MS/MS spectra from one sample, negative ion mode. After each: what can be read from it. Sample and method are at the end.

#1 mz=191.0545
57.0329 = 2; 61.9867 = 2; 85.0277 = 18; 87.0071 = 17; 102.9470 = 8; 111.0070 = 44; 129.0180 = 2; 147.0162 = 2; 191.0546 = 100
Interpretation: Ion formula C7H11O6-; adduct and structure open. Class: Organooxygen compounds. (p = 1.00). RT 4 s. Energy setting: 30.
Assigned peaks: 191.0546 C7H11O6- precursor; 129.0180 C5H5O4- (C2H6O2 lost); 111.0070 C5H3O3- (C2H8O3 lost); 87.0071 C3H3O3- (C4H8O3 lost); 85.0277 C4H5O2- (C3H6O4 lost)

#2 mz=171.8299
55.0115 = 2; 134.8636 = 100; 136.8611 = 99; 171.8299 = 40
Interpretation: Unknown. RT 37 s. Energy setting: 30.

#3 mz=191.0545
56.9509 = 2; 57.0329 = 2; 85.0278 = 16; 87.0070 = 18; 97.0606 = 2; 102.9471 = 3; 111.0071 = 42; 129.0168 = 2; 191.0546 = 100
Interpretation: Ion formula C7H11O6-; adduct and structure open. (p = 0.91). RT 41 s. Energy setting: 30.
Assigned peaks: 191.0546 C7H11O6- precursor; 111.0071 C5H3O3- (C2H8O3 lost); 87.0070 C3H3O3- (C4H8O3 lost); 85.0278 C4H5O2- (C3H6O4 lost)

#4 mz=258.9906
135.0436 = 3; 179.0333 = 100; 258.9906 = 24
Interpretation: Ion C9H7O7S-, likely [M-H]- of C9H8O7S; structure open. (p = 1.00). RT 54 s. Energy setting: 30.
Assigned peaks: 258.9906 C9H7O7S- precursor; 179.0333 C9H7O4- (SO3 lost)
Structure candidates for C9H8O7S [M-H]-, most likely first: caffeic acid 3-sulfate, O=C(O)C=Cc1ccc(O)c(OS(=O)(=O)O)c1: 0.17; Caffeic acid 4-O-sulfate, O=C(O)C=Cc1ccc(OS(=O)(=O)O)c(O)c1: 0.17; something else: 0.66

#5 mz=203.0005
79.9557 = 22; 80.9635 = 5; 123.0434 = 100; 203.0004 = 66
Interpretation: Ion C7H7O5S-, likely [M-H]- of C7H8O5S; structure open. Class: Organic sulfuric acids and derivatives. (p = 1.00). RT 58 s. Energy setting: 30.
Assigned peaks: 203.0004 C7H7O5S- precursor; 123.0434 C7H7O2- (SO3 lost); 80.9635 HO3S- (C7H6O2 lost)

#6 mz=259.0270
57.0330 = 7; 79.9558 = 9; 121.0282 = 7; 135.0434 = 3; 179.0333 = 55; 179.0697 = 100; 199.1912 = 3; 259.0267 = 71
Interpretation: Ion C10H11O6S-, likely [M-H]- of C10H12O6S; structure open. Class: Organic sulfuric acids and derivatives. (p = 1.00). RT 59 s. Energy setting: 30.
Assigned peaks: 259.0267 C10H11O6S- precursor; 179.0697 C10H11O3- (SO3 lost); 179.0333 C9H7O4- (CH4O2S lost); 121.0282 C7H5O2- (C3H6O4S lost); 57.0330 C3H5O-
Structure candidates for C10H12O6S [M-H]-, most likely first: CC(=O)CCc1ccc(O)c(OS(=O)(=O)O)c1 (in silico): 0.13; CC(=O)CCc1ccc(OS(=O)(=O)O)c(O)c1 (in silico): 0.10; something else: 0.77

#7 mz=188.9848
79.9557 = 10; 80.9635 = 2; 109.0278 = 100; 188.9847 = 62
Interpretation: Ion C6H5O5S-, likely [M-H]- of C6H6O5S; structure open. (p = 1.00). RT 60 s. Energy setting: 30.
Assigned peaks: 188.9847 C6H5O5S- precursor; 109.0278 C6H5O2- (SO3 lost)
Structure candidates for C6H6O5S [M-H]-, most likely first: Pyrocatechol sulfate, O=S(=O)(O)Oc1ccccc1O: 0.33; Quinol sulfate, O=S(=O)(O)Oc1ccc(O)cc1: 0.05; something else: 0.62

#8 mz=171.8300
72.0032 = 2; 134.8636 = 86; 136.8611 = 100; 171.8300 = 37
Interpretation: Not annotated. RT 63 s. Energy setting: 30.

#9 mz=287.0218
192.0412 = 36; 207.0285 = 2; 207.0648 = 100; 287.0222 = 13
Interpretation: Ion C11H11O7S-, likely [M-H]- of C11H12O7S; structure open. (p = 1.00). RT 63 s. Energy setting: 30.
Assigned peaks: 287.0222 C11H11O7S- precursor; 207.0648 C11H11O4- (SO3 lost); 192.0412 C10H8O4-•

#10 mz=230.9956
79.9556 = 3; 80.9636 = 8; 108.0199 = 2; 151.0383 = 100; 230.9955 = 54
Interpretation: Ion C8H7O6S-, likely [M-H]- of C8H8O6S; structure open. (p = 0.98). RT 63 s. Energy setting: 30.
Assigned peaks: 230.9955 C8H7O6S- precursor; 151.0383 C8H7O3- (SO3 lost); 80.9636 HO3S- (C8H6O3 lost)
Structure candidates for C8H8O6S [M-H]-, most likely first: 2-[4-(sulfooxy)phenyl]acetic acid, O=C(O)Cc1ccc(OS(=O)(=O)O)cc1: 0.19; 3-Hydroxyphenylaceitic acid sulfate, O=C(O)Cc1cccc(OS(=O)(=O)O)c1: 0.04; something else: 0.77

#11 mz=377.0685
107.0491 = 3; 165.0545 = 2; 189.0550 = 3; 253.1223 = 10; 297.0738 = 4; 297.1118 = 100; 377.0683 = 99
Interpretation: Ion C18H17O7S-, likely [M-H]- of C18H18O7S; structure open. (p = 0.99). RT 64 s. Energy setting: 30.
Assigned peaks: 377.0683 C18H17O7S- precursor; 297.1118 C18H17O4- (SO3 lost); 253.1223 C17H17O2- (CO5S lost)
Structure candidates for C18H18O7S [M-H]-, most likely first: Enterolactone 3''-sulfate, O=C1OCC(Cc2cccc(OS(=O)(=O)O)c2)C1Cc1cccc(O)c1: 0.22; Enterolactone 3'-sulfate, O=C1OCC(Cc2cccc(O)c2)C1Cc1cccc(OS(=O)(=O)O)c1: 0.22; something else: 0.56

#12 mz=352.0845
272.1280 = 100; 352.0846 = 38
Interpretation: Ion C16H18NO6S-, likely [M-H]- of C16H19NO6S; structure open. (p = 0.97). RT 64 s. Energy setting: 30.
Assigned peaks: 352.0846 C16H18NO6S- precursor; 272.1280 C16H18NO3- (SO3 lost)

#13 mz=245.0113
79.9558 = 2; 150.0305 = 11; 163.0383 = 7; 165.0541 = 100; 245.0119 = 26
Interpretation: Ion C9H9O6S-, likely [M-H]- of C9H10O6S; structure open. (p = 1.00). RT 64 s. Energy setting: 30.
Assigned peaks: 245.0119 C9H9O6S- precursor; 165.0541 C9H9O3- (SO3 lost); 163.0383 C9H7O3- (H2O3S lost); 150.0305 C8H6O3-•
Structure candidates for C9H10O6S [M-H]-, most likely first: Paeonol sulfate, COc1ccc(C(C)=O)c(OS(=O)(=O)O)c1: 0.12; something else: 0.88

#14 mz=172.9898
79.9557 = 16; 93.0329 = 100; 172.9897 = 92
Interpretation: Best structure, with high confidence: Phenylsulfate, O=S(=O)(O)Oc1ccccc1 (C6H6O4S, [M-H]-). Class: Organic sulfuric acids and derivatives. (p = 0.91). RT 66 s. Energy setting: 30.
Assigned peaks: 172.9897 C6H5O4S- precursor; 93.0329 C6H5O- (piece *Oc1ccccc1)
Structure candidates for C6H6O4S [M-H]-, most likely first: Phenylsulfate, O=S(=O)(O)Oc1ccccc1: 0.91; something else: 0.09

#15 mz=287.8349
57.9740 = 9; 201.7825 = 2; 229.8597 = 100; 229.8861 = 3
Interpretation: No confident match or formula. RT 69 s. Energy setting: 30.

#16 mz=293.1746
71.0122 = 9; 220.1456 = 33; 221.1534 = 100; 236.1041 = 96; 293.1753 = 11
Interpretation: Ion C17H25O4-, likely [M-H]- of C17H26O4; structure open. (p = 0.99). RT 71 s. Energy setting: 30.
Assigned peaks: 293.1753 C17H25O4- precursor; 236.1041 C13H16O4-•; 221.1534 C14H21O2- (C3H4O2 lost); 220.1456 C14H20O2-•; 71.0122 C3H3O2-
Structure candidates for C17H26O4 [M-H]-, most likely first: CC(C)(C)C1=CC(O)(CCC(=O)O)C=C(C(C)(C)C)C1=O: 0.37; CCOC(=O)C1=CC(O)(C(C)(C)C)C(=O)C(C(C)(C)C)=C1: 0.04; (3,5-ditert-butyl-4-hydroxyphenyl) 3-hydroxypropanoate, CC(C)(C)c1cc(OC(=O)CCO)cc(C(C)(C)C)c1O: 0.04; something else: 0.55

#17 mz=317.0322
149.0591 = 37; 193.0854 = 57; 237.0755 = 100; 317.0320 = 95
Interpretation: Ion C12H13O8S-, likely [M-H]- of C12H14O8S; structure open. (p = 0.99). RT 71 s. Energy setting: 30.
Assigned peaks: 317.0320 C12H13O8S- precursor; 237.0755 C12H13O5- (SO3 lost); 193.0854 C11H13O3- (CO5S lost); 149.0591 C9H9O2- (C3H4O6S lost)

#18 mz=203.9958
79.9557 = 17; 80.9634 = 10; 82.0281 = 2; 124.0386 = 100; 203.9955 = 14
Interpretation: Ion C6H6NO5S-, likely [M-H]- of C6H7NO5S; structure open. Class: Organic sulfuric acids and derivatives. (p = 1.00). RT 71 s. Energy setting: 30.
Assigned peaks: 203.9955 C6H6NO5S- precursor; 124.0386 C6H6NO2- (SO3 lost); 80.9634 HO3S- (C6H5NO2 lost)
Structure candidates for C6H7NO5S [M-H]-, most likely first: (3-amino-5-hydroxyphenyl) hydrogen sulfate, Nc1cc(O)cc(OS(=O)(=O)O)c1: 0.10; something else: 0.90

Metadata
Organism: Homo sapiens
Acquired on: Thermo Q Exactive Plus Orbitrap
Study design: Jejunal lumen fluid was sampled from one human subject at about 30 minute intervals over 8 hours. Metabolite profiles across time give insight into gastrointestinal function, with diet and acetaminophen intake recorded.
Material: jejunum lumen supernatant
Time: time point 9
Method: HILIC, negative mode
Sample metadata: factor: Time point 9
Project: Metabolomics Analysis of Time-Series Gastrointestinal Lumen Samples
